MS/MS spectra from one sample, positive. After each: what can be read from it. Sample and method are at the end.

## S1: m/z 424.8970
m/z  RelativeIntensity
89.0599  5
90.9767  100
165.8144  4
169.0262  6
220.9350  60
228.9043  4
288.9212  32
Unknown. Observed at 7.2 min.

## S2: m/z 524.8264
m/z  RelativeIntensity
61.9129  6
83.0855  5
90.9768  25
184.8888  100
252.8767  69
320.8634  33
No confident match or formula. Observed at 8.1 min.

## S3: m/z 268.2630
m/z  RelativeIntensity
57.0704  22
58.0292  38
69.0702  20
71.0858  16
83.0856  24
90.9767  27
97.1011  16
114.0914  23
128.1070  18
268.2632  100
The ion is C17H34NO+. Class: Fatty Acyls. Observed at 7.2 min.
Assigned peaks: m/z 268.2632 C17H34NO+ (precursor); m/z 128.1070 C7H14NO+ (C10H20 lost); m/z 114.0914 C6H12NO+ (C11H22 lost); m/z 97.1011 C7H13+ (C10H21NO lost); m/z 83.0856 C6H11+ (C11H23NO lost); m/z 71.0858 C5H11+ (C12H23NO lost); m/z 69.0702 C5H9+ (C12H25NO lost); m/z 58.0292 C2H4NO+; m/z 57.0704 C4H9+

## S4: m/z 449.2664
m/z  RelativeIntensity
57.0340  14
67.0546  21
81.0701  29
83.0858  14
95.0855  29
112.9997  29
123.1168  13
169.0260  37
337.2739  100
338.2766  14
Ion C22H42O7P+, likely [M+H]+ of C22H41O7P; structure open. Class: Glycerophospholipids. Observed at 6.6 min.
Candidates for C22H41O7P [M+H]+, with the chance of each: CCCCCC=CCC=CCCCCCCCC(=O)OCC(O)COP(=O)(O)OC: 44%; CCCCCC=CCC=CCCCCCCCC(=O)OC(CO)COP(=O)(O)OC (in silico): 5%; none of these: 51%
Assigned peaks: m/z 337.2739 C21H37O3+ (CH5O4P lost); m/z 169.0260 C4H10O5P+; m/z 123.1168 C9H15+; m/z 112.9997 CH6O4P+; m/z 95.0855 C7H11+; m/z 83.0858 C6H11+; m/z 81.0701 C6H9+; m/z 67.0546 C5H7+; m/z 57.0340 C3H5O+

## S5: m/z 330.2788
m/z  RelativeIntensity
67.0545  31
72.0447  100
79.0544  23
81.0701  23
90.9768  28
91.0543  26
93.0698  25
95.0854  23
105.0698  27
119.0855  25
The ion is C22H36NO+. Observed at 7.6 min.
Assigned peaks: m/z 119.0855 C9H11+; m/z 105.0698 C8H9+; m/z 95.0854 C7H11+; m/z 93.0698 C7H9+; m/z 91.0543 C7H7+; m/z 81.0701 C6H9+; m/z 79.0544 C6H7+; m/z 72.0447 C3H6NO+; m/z 67.0545 C5H7+

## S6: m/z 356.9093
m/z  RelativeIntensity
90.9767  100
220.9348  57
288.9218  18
No annotation. Observed at 6.7 min.

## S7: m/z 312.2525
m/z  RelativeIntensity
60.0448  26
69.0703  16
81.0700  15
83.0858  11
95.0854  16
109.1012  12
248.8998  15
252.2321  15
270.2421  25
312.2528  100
The ion is C18H34NO3+. Observed at 6.4 min.
Assigned peaks: m/z 312.2528 C18H34NO3+ (precursor); m/z 270.2421 C16H32NO2+ (C2H2O lost); m/z 252.2321 C16H30NO+ (C2H4O2 lost); m/z 109.1012 C8H13+; m/z 95.0854 C7H11+; m/z 83.0858 C6H11+; m/z 81.0700 C6H9+; m/z 69.0703 C5H9+; m/z 60.0448 C2H6NO+

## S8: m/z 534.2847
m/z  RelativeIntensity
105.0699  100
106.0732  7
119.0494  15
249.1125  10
Unknown. Observed at 7.4 min.

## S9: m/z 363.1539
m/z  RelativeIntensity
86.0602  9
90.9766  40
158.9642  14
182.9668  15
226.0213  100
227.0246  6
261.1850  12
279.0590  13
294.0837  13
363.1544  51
Unassigned. Observed at 6.3 min.

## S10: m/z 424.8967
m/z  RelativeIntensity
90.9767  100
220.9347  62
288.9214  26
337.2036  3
Unknown. Observed at 6.6 min.

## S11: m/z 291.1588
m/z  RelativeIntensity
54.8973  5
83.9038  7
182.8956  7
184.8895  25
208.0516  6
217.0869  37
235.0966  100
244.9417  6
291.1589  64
The ion is C17H23O4+. Observed at 8.2 min.
Assigned peaks: m/z 291.1589 C17H23O4+ (precursor); m/z 235.0966 C13H15O4+ (C4H8 lost); m/z 217.0869 C13H13O3+ (C4H10O lost)

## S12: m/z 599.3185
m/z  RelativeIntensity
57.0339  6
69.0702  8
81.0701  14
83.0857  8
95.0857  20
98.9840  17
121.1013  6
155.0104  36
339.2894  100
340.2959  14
[M+H]+ of LPI 18:1, C27H51O12P. Observed at 6.3 min.
Assigned peaks: m/z 339.2894 C21H39O3+; m/z 155.0104 C3H8O5P+; m/z 121.1013 C9H13+; m/z 98.9840 H4O4P+; m/z 95.0857 C7H11+; m/z 83.0857 C6H11+; m/z 81.0701 C6H9+; m/z 69.0702 C5H9+; m/z 57.0339 C3H5O+

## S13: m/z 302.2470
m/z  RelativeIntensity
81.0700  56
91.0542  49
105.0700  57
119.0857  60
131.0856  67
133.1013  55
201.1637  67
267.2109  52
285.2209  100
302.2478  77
The ion is C20H32NO+. Observed at 6.8 min.
Assigned peaks: m/z 302.2478 C20H32NO+ (precursor); m/z 285.2209 C20H29O+ (NH3 lost); m/z 267.2109 C20H27+ (H2O + NH3 lost); m/z 201.1637 C15H21+ (C5H11NO lost); m/z 133.1013 C10H13+ (C10H19NO lost); m/z 131.0856 C10H11+ (C10H21NO lost); m/z 119.0857 C9H11+ (C11H21NO lost); m/z 105.0700 C8H9+ (C12H23NO lost); m/z 91.0542 C7H7+; m/z 81.0700 C6H9+

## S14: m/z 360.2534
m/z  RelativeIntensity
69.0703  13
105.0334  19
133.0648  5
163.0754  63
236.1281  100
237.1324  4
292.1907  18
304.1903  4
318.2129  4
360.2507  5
Ion C22H34NO3+, likely [M+H]+ of C22H33NO3; structure open. Observed at 6.5 min.
Candidates for C22H33NO3 [M+H]+, with the chance of each: Pericoannosin E, CC1=CCC2C(C=C(C)C(C)C2C(=O)C2(O)CC(CC(C)C)NC2=O)C1: 6%; CCCCCC1=C(NC)C(O)=C(CC=C(C)CCC=C(C)C)C(=O)C1=O: 5%; none of these: 89%
Assigned peaks: m/z 360.2507 C22H34NO3+ (precursor); m/z 304.1903 C18H26NO3+ (C4H8 lost); m/z 292.1907 C17H26NO3+ (C5H8 lost); m/z 236.1281 C13H18NO3+ (C9H16 lost); m/z 163.0754 C10H11O2+ (C12H23NO lost); m/z 133.0648 C9H9O+; m/z 105.0334 C7H5O+; m/z 69.0703 C5H9+

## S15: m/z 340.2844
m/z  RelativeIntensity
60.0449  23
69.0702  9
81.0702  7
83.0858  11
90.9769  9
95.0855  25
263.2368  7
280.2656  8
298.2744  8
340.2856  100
The ion is C20H38NO3+. Observed at 7.2 min.
Assigned peaks: m/z 340.2856 C20H38NO3+ (precursor); m/z 298.2744 C18H36NO2+ (C2H2O lost); m/z 263.2368 C18H31O+ (C2H7NO2 lost); m/z 95.0855 C7H11+; m/z 83.0858 C6H11+; m/z 81.0702 C6H9+; m/z 69.0702 C5H9+; m/z 60.0449 C2H6NO+

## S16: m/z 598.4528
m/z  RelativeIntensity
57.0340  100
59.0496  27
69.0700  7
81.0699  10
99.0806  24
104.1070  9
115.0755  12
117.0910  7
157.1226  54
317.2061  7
Ion C30H64NO10+, likely [M+NH4]+ of C30H60O10; structure open. Class: Organooxygen compounds. Observed at 6.4 min.
Candidates for C30H60O10 [M+NH4]+, with the chance of each: C=CCOCC(C)OCC(C)OCC(C)OCC(C)OCC(C)OCC(C)OCC(C)OCC(C)OCC(C)O (in silico): 18%; C=CCOC(C)COC(C)COC(C)COC(C)COC(C)COC(C)COC(C)COC(C)COC(C)CO (in silico): 5%; none of these: 77%
Assigned peaks: m/z 157.1226 C9H17O2+; m/z 117.0910 C6H13O2+; m/z 115.0755 C6H11O2+; m/z 99.0806 C6H11O+; m/z 81.0699 C6H9+; m/z 69.0700 C5H9+; m/z 59.0496 C3H7O+; m/z 57.0340 C3H5O+

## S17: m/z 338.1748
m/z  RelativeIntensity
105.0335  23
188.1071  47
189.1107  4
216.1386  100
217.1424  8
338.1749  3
C21H24NO3+ fits the precursor and fragments; [M+H]+ of C21H23NO3. Structure not assigned. Observed at 7.0 min.
Assigned peaks: m/z 338.1749 C21H24NO3+ (precursor); m/z 216.1386 C14H18NO+ (C7H6O2 lost); m/z 188.1071 C12H14NO+ (C9H10O2 lost); m/z 105.0335 C7H5O+

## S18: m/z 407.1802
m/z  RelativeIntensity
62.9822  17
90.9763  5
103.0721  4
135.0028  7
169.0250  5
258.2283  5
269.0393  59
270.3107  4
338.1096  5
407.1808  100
Not annotated. Observed at 7.6 min.

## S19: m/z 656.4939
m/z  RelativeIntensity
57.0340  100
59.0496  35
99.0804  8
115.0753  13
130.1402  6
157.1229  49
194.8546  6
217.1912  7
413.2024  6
Ion C33H70NO11+, likely [M+NH4]+ of C33H66O11; structure open. Class: Organooxygen compounds. Observed at 6.7 min.
Candidates for C33H66O11 [M+NH4]+, with the chance of each: C=CCOCC(C)OCC(C)OCC(C)OCC(C)OCC(C)OCC(C)OCC(C)OCC(C)OCC(C)OCC(C)O (in silico): 10%; C=CCOC(C)COC(C)COC(C)COC(C)COC(C)COC(C)COC(C)COC(C)COC(C)COC(C)CO (in silico): 8%; CCC(C)(C)C(=O)OCC(C)OCC(C)OCC(C)OCC(C)OCC(C)OCC(C)OCC(C)OCC(C)OCC(C)O: 3%; C=CCOCCCOCCCOCCCOCCCOCCCOCCCOCCCOCCCOCCCOCC(C)O: 3%; none of these: 76%
Assigned peaks: m/z 157.1229 C9H17O2+; m/z 115.0753 C6H11O2+; m/z 99.0804 C6H11O+; m/z 59.0496 C3H7O+; m/z 57.0340 C3H5O+

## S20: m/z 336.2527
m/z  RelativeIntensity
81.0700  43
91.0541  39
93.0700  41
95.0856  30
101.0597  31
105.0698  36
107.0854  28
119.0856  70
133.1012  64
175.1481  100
Ion C20H34NO3+, likely [M+NH4]+ of C20H30O3; structure open. Observed at 6.3 min.
Assigned peaks: m/z 175.1481 C13H19+ (C7H15NO3 lost); m/z 133.1012 C10H13+; m/z 119.0856 C9H11+; m/z 107.0854 C8H11+; m/z 105.0698 C8H9+; m/z 101.0597 C5H9O2+; m/z 95.0856 C7H11+; m/z 93.0700 C7H9+; m/z 91.0541 C7H7+; m/z 81.0700 C6H9+

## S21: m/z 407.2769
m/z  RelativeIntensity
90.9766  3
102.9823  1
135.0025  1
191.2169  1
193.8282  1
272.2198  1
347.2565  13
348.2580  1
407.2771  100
Not annotated. Observed at 7.3 min.

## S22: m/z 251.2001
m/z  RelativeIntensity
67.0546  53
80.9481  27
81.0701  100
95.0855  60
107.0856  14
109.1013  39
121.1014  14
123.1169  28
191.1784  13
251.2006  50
The ion is C16H27O2+. Class: Fatty Acyls. Observed at 6.8 min.
Assigned peaks: m/z 251.2006 C16H27O2+ (precursor); m/z 123.1169 C9H15+ (C7H12O2 lost); m/z 121.1014 C9H13+ (C7H14O2 lost); m/z 109.1013 C8H13+ (C8H14O2 lost); m/z 107.0856 C8H11+ (C8H16O2 lost); m/z 95.0855 C7H11+ (C9H16O2 lost); m/z 81.0701 C6H9+ (C10H18O2 lost); m/z 67.0546 C5H7+ (C11H20O2 lost)

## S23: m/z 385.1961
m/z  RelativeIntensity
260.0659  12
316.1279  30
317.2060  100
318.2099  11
No confident match or formula. Observed at 6.4 min.

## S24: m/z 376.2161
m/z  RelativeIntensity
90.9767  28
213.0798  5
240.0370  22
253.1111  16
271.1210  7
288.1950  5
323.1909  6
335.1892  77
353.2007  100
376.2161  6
Unknown. Observed at 6.8 min.

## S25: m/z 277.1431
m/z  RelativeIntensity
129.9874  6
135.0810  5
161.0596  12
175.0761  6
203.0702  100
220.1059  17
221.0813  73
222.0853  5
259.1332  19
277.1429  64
The ion is C16H21O4+. Observed at 8.0 min.
Assigned peaks: m/z 277.1429 C16H21O4+ (precursor); m/z 259.1332 C16H19O3+ (H2O lost); m/z 221.0813 C12H13O4+ (C4H8 lost); m/z 203.0702 C12H11O3+ (C4H10O lost); m/z 175.0761 C11H11O2+ (C5H10O2 lost); m/z 161.0596 C10H9O2+ (C6H12O2 lost); m/z 135.0810 C9H11O+ (C7H10O3 lost)

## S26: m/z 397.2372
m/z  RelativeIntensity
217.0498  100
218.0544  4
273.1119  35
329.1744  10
The ion is C25H33O4+. Observed at 7.4 min.
Assigned peaks: m/z 329.1744 C20H25O4+ (C5H8 lost); m/z 273.1119 C16H17O4+ (C9H16 lost); m/z 217.0498 C12H9O4+ (C13H24 lost)

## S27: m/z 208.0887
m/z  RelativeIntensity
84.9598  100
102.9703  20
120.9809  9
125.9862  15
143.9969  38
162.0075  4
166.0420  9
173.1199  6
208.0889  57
No confident match or formula. Observed at 6.3 min.

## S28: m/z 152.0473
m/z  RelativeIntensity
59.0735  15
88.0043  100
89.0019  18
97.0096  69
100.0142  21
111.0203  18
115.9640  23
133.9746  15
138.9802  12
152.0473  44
No annotation. Observed at 7.2 min.

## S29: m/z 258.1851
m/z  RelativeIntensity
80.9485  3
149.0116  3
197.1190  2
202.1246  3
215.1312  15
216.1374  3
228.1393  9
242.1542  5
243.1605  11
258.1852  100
Unassigned. Observed at 7.3 min.

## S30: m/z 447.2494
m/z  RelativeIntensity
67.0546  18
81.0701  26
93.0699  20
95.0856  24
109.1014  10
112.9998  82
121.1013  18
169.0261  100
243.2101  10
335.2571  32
Ion C22H40O7P+, likely [M+H]+ of C22H39O7P; structure open. Class: Glycerophospholipids. Observed at 6.2 min.
Candidates for C22H39O7P [M+H]+, with the chance of each: CCC=CCC=CCC=CCCCCCCCC(=O)OCC(O)COP(=O)(O)OC (in silico): 11%; CCC=CCC=CCC=CCCCCCCCC(=O)OC(CO)COP(=O)(O)OC (in silico): 4%; none of these: 85%
Assigned peaks: m/z 335.2571 C21H35O3+ (CH5O4P lost); m/z 243.2101 C18H27+; m/z 169.0261 C4H10O5P+; m/z 121.1013 C9H13+; m/z 112.9998 CH6O4P+; m/z 109.1014 C8H13+; m/z 95.0856 C7H11+; m/z 93.0699 C7H9+; m/z 81.0701 C6H9+; m/z 67.0546 C5H7+

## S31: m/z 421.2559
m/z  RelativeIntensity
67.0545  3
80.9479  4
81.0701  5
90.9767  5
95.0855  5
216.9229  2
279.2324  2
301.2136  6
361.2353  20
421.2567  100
Ion C22H38NaO6+, likely [M+Na]+ of C22H38O6; structure open. Observed at 6.7 min.
Assigned peaks: m/z 421.2567 C22H38NaO6+ (precursor); m/z 361.2353 C20H34NaO4+ (C2H4O2 lost); m/z 301.2136 C18H30NaO2+ (C4H8O4 lost); m/z 279.2324 C18H31O2+ (C4H7NaO4 lost); m/z 95.0855 C7H11+; m/z 81.0701 C6H9+; m/z 67.0545 C5H7+
